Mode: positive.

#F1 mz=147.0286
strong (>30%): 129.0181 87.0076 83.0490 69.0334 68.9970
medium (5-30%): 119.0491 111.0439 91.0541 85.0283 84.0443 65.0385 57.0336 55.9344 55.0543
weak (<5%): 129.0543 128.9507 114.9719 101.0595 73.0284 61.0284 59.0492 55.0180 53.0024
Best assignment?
Ion C5H7O5+, likely [M+H]+ of C5H6O5; structure open. RT = 0.7 min Energy setting: 60.
Annotated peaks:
- 129.0181: C5H5O4+ (loss of H2O)
- 87.0076: C3H3O3+ (loss of C2H4O2)
- 85.0283: C4H5O2+ (loss of CH2O3)
- 69.0334: C4H5O+ (loss of CH2O4)
- 68.9970: C3HO2+ (loss of C2H6O3)
- 61.0284: C2H5O2+ (loss of C3H2O3)
- 57.0336: C3H5O+ (loss of C2H2O4)
Chance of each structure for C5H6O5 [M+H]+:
- 3-hydroxypent-2-enedioic acid, O=C(O)C=C(O)CC(=O)O, p=29%
- 2-hydroxy-2-methyl-1,3-dioxane-4,6-dione, CC1(O)OC(=O)CC(=O)O1, p=4%
- other, p=67%

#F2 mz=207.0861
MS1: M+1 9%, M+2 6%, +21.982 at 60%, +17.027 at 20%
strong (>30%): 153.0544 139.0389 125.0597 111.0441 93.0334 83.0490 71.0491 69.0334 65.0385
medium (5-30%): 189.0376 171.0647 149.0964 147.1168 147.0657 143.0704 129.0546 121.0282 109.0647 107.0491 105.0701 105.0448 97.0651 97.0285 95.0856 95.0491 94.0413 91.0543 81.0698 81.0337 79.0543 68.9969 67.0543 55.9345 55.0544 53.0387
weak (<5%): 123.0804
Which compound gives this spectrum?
Ion C8H15O6+, likely [M+H]+ of C8H14O6; structure open. RT = 0.7 min Energy setting: 60.
Annotated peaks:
- 171.0647: C8H11O4+ (loss of 2 H2O)
- 153.0544: C8H9O3+ (loss of 3 H2O)
- 147.0657: C6H11O4+ (loss of C2H4O2)
- 143.0704: C7H11O3+ (loss of CH2O2 + H2O)
- 139.0389: C7H7O3+ (loss of CH8O3)
- 129.0546: C6H9O3+ (loss of C2H6O3)
- 125.0597: C7H9O2+ (loss of CH6O4)
- 121.0282: C7H5O2+ (loss of CH10O4)
- 111.0441: C6H7O2+ (loss of C2H8O4)
- 109.0647: C7H9O+ (loss of CH6O5)
- 107.0491: C7H7O+
- 97.0651: C6H9O+
- 97.0285: C5H5O2+
- 95.0856: C7H11+
- 95.0491: C6H7O+
- 94.0413: C6H6O+•
- 93.0334: C6H5O+
- 91.0543: C7H7+
- 83.0490: C5H7O+
- 81.0698: C6H9+
- 81.0337: C5H5O+
- 79.0543: C6H7+
- 71.0491: C4H7O+
- 69.0334: C4H5O+
- 68.9969: C3HO2+
- 67.0543: C5H7+
- 65.0385: C5H5+
- 55.0544: C4H7+
- 53.0387: C4H5+
Chance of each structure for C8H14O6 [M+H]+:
- COC(=O)C1(O)CC(O)C(O)C(O)C1, p=40%
- 1,3,4-trihydroxy-5-methoxycyclohexane-1-carboxylic acid, COC1CC(O)(C(=O)O)CC(O)C1O, p=11%
- other, p=49%

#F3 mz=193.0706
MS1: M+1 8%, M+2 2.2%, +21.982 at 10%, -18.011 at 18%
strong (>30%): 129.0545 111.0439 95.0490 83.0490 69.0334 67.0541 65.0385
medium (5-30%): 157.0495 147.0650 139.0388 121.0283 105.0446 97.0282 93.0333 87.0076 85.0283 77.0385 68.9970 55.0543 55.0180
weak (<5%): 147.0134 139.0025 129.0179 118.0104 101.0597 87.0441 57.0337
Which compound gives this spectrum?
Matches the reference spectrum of Quinic acid. Formula C7H12O6, ion [M+H]+, structure O=C(O)C1(O)CC(O)C(O)C(O)C1. RT = 0.8 min Energy setting: 60.
Annotated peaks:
- 157.0495: C7H9O4+ (loss of 2 H2O)
- 147.0650: C6H11O4+ (loss of CH2O2)
- 139.0388: C7H7O3+ (loss of 3 H2O)
- 129.0545: C6H9O3+ (loss of CH2O2 + H2O)
- 121.0283: C7H5O2+ (loss of H8O4)
- 111.0439: C6H7O2+ (loss of CH6O4)
- 101.0597: C5H9O2+ (loss of C2H4O4)
- 97.0282: C5H5O2+ (loss of C2H8O4)
- 95.0490: C6H7O+ (loss of CH6O5)
- 93.0333: C6H5O+
- 87.0441: C4H7O2+
- 87.0076: C3H3O3+
- 85.0283: C4H5O2+
- 83.0490: C5H7O+
- 69.0334: C4H5O+
- 68.9970: C3HO2+
- 67.0541: C5H7+
- 65.0385: C5H5+
- 55.0543: C4H7+

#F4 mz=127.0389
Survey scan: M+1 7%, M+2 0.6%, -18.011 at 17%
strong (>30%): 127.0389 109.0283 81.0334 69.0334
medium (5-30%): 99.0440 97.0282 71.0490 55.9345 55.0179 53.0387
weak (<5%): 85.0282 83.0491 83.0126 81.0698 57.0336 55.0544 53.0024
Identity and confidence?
Ion formula C6H7O3+; adduct and structure open. RT = 0.8 min Energy setting: 60.
Annotated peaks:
- 127.0389: precursor
- 109.0283: C6H5O2+ (loss of H2O)
- 99.0440: C5H7O2+ (loss of CO)
- 97.0282: C5H5O2+ (loss of CH2O)
- 85.0282: C4H5O2+ (loss of C2H2O)
- 81.0334: C5H5O+ (loss of CH2O2)
- 71.0490: C4H7O+ (loss of C2O2)
- 69.0334: C4H5O+ (loss of C2H2O2)
- 57.0336: C3H5O+ (loss of C3H2O2)
- 55.0179: C3H3O+ (loss of C3H4O2)
- 53.0387: C4H5+ (loss of C2H2O3)

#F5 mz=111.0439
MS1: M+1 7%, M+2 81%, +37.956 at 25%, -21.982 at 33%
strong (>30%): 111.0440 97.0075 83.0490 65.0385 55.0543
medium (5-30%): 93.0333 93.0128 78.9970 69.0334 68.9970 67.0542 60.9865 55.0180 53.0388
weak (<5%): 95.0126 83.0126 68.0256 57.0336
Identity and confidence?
Ion formula C6H7O2+; adduct and structure open. Possibly formed in the source. RT = 0.8 min Energy setting: 60.
Annotated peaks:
- 111.0440: precursor
- 93.0333: C6H5O+ (loss of H2O)
- 83.0490: C5H7O+ (loss of CO)
- 69.0334: C4H5O+ (loss of C2H2O)
- 68.9970: C3HO2+ (loss of C3H6)
- 67.0542: C5H7+ (loss of CO2)
- 65.0385: C5H5+ (loss of CH2O2)
- 55.0543: C4H7+ (loss of C2O2)
- 55.0180: C3H3O+ (loss of C3H4O)
- 53.0388: C4H5+ (loss of C2H2O2)

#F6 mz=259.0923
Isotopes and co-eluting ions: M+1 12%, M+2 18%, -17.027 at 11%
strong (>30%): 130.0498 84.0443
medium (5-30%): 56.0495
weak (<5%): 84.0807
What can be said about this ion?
Ion formula C10H15N2O6+; adduct and structure open. RT = 0.8 min Energy setting: 60.
Annotated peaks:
- 130.0498: C5H8NO3+
- 84.0443: C4H6NO+
- 56.0495: C3H6N+

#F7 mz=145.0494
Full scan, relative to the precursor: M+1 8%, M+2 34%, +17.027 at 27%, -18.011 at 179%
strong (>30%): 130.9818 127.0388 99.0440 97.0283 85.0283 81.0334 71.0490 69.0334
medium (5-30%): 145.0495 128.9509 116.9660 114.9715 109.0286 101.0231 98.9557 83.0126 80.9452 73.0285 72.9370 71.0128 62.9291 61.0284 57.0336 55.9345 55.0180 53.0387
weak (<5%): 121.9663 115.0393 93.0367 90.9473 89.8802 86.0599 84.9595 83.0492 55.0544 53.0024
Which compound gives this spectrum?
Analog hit: 1,6-anhydro-b-glucose | OC1C2COC(O2)C(O)C1O | [M+H]+ | delta -18.0106 | -H2O. Ion formula C6H9O4+. The scaffold is a hypothesis. RT = 0.8 min Energy setting: 60.
Annotated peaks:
- 145.0495: precursor
- 127.0388: C6H7O3+ (loss of H2O)
- 115.0393: C5H7O3+ (loss of CH2O)
- 109.0286: C6H5O2+ (loss of 2 H2O)
- 101.0231: C4H5O3+ (loss of C2H4O)
- 99.0440: C5H7O2+ (loss of CH2O2)
- 97.0283: C5H5O2+ (loss of CH4O2)
- 85.0283: C4H5O2+ (loss of C2H4O2)
- 83.0126: C4H3O2+ (loss of C2H6O2)
- 81.0334: C5H5O+ (loss of CH2O2 + H2O)
- 73.0285: C3H5O2+ (loss of C3H4O2)
- 71.0490: C4H7O+ (loss of C2H2O3)
- 69.0334: C4H5O+ (loss of C2H4O3)
- 61.0284: C2H5O2+ (loss of C4H4O2)
- 57.0336: C3H5O+ (loss of C3H4O3)
- 55.0544: C4H7+ (loss of C2H2O4)
- 55.0180: C3H3O+ (loss of C3H6O3)
- 53.0387: C4H5+ (loss of C2H4O4)

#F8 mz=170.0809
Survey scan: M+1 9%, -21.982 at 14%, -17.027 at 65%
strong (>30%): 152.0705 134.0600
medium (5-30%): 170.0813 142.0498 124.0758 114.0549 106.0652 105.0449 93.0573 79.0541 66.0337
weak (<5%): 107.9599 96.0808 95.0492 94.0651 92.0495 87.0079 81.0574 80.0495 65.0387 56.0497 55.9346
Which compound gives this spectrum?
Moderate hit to pyridoxine, Cc1ncc(CO)c(CO)c1O; C8H11NO3 as [M+H]+. The formula is firmer than the structure. RT = 0.8 min Energy setting: 60.
Annotated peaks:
- 170.0813: precursor
- 152.0705: C8H10NO2+ (loss of H2O)
- 134.0600: C8H8NO+ (loss of 2 H2O)
- 124.0758: C7H10NO+ (loss of CH2O2)
- 106.0652: C7H8N+ (loss of CH2O2 + H2O)
- 96.0808: C6H10N+ (loss of C2H2O3)
- 95.0492: C6H7O+ (loss of C2H5NO2)
- 94.0651: C6H8N+ (loss of C2H4O3)
- 79.0541: C6H7+ (loss of C2H5NO3)

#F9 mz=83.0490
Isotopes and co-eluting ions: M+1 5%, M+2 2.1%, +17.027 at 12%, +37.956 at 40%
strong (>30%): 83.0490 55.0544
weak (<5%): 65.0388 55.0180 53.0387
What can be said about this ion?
Ion formula C5H7O+; adduct and structure open. RT = 0.8 min Energy setting: 60.
Annotated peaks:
- 83.0490: precursor
- 55.0544: C4H7+ (loss of CO)
- 55.0180: C3H3O+ (loss of C2H4)
- 53.0387: C4H5+ (loss of CH2O)

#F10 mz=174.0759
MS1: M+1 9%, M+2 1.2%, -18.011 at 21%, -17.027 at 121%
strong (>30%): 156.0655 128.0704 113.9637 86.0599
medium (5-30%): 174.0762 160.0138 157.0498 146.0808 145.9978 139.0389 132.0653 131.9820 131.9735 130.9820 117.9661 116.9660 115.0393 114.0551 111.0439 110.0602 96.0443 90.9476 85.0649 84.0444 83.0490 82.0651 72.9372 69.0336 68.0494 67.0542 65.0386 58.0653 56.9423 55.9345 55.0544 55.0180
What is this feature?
Ion formula C7H12NO4+; adduct and structure open. RT = 0.8 min Energy setting: 60.
Annotated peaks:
- 174.0762: precursor
- 157.0498: C7H9O4+ (loss of NH3)
- 156.0655: C7H10NO3+ (loss of H2O)
- 146.0808: C6H12NO3+ (loss of CO)
- 139.0389: C7H7O3+ (loss of H2O + NH3)
- 132.0653: C5H10NO3+ (loss of C2H2O)
- 128.0704: C6H10NO2+ (loss of CH2O2)
- 115.0393: C5H7O3+ (loss of C2H5NO)
- 114.0551: C5H8NO2+ (loss of C2H4O2)
- 111.0439: C6H7O2+ (loss of CH5NO2)
- 110.0602: C6H8NO+ (loss of CH2O2 + H2O)
- 96.0443: C5H6NO+ (loss of C2H6O3)
- 86.0599: C4H8NO+ (loss of C3H4O3)
- 85.0649: C5H9O+ (loss of C2H3NO3)
- 84.0444: C4H6NO+ (loss of C3H6O3)
- 83.0490: C5H7O+ (loss of C2H5NO3)
- 82.0651: C5H8N+ (loss of C2H4O4)
- 69.0336: C4H5O+
- 68.0494: C4H6N+
- 67.0542: C5H7+
- 65.0386: C5H5+
- 58.0653: C3H8N+
- 55.0544: C4H7+
- 55.0180: C3H3O+

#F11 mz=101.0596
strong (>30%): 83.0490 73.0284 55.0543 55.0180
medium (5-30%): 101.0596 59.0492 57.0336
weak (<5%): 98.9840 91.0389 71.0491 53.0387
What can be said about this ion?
Ion C5H9O2+, likely [M+H]+ of C5H8O2; structure open. RT = 0.8 min Energy setting: 60.
Annotated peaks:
- 101.0596: precursor
- 83.0490: C5H7O+ (loss of H2O)
- 73.0284: C3H5O2+ (loss of C2H4)
- 59.0492: C3H7O+ (loss of C2H2O)
- 57.0336: C3H5O+ (loss of C2H4O)
- 55.0543: C4H7+ (loss of CH2O2)
- 55.0180: C3H3O+ (loss of C2H6O)

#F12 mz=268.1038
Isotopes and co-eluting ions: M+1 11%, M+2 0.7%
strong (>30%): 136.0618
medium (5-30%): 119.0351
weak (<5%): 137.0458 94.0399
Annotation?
Level 2: Adenosine | C10H13N5O4 | [M+H]+ | Nc1ncnc2c1ncn2C1OC(CO)C(O)C1O. Belongs to Purine nucleosides. RT = 0.8 min Energy setting: 60.
Annotated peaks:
- 137.0458: C5H5N4O+
- 136.0618: C5H6N5+ protonated adenine
- 119.0351: C5H3N4+
- 94.0399: C4H4N3+

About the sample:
Source: Quercus ilex
Mass spectrometer: Thermo Q Exactive Orbitrap
This injection: method: positive mode; material: leaf; time: day 12; treatment: control (watered, not inoculated); chromatography: Reversed phase; ACQUITY UPLC BEH C18 (100 x 2.1mm,1.7um)
Project: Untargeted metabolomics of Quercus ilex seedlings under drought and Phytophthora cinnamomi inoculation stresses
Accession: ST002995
